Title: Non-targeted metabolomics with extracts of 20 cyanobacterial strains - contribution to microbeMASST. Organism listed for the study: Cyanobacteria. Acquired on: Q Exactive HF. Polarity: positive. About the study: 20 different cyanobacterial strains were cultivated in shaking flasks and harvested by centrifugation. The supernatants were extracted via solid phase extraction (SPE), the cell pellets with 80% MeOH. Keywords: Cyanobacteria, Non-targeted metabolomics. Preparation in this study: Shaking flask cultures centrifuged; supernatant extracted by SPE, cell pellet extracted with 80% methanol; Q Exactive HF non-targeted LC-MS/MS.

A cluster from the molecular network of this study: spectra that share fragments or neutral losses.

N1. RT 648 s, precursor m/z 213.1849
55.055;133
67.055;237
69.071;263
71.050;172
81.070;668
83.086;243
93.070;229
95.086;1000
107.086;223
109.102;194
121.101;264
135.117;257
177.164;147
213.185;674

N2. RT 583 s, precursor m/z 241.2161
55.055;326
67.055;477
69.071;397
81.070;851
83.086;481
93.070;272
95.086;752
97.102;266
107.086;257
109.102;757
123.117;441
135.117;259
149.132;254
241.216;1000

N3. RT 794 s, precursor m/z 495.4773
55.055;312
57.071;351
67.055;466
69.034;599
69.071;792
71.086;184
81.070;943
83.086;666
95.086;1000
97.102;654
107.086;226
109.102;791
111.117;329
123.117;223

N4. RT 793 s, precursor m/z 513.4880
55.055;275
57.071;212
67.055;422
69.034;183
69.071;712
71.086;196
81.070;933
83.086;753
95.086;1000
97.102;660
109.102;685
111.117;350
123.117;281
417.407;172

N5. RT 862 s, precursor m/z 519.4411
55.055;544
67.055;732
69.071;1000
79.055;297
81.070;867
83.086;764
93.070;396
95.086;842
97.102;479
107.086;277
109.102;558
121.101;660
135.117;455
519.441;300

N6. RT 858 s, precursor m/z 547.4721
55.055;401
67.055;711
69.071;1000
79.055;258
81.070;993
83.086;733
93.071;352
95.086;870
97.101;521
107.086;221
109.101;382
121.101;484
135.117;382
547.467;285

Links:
N6 vs N5: delta m/z 28.031, +C2H4
N6 vs N3: delta m/z 51.995, +C3O
N5 vs N2: delta m/z 278.225, +C18H30O2
N5 vs N1: delta m/z 306.256, +C20H34O2
N4 vs N3: delta m/z 18.011, +H2O

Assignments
N6: Likely formula C35H64O5 ([M+H-H2O]+, ion C35H63O4+). Likely class: Glycerolipids.
N5: Composition C33H59O4+; not identified further. Likely class: Glycerolipids.
N3: Tentative composition C32H63O3+.
N2: Composition C15H29O2+; not identified further.
N1: Likely formula C13H24O2 ([M+H]+, ion C13H25O2+).
N4: Assigned ions: 95.086 C7H11+, 83.086 C6H11+, 81.070 C6H9+, 69.071 C5H9+. Composition C32H65O4+; not identified further.
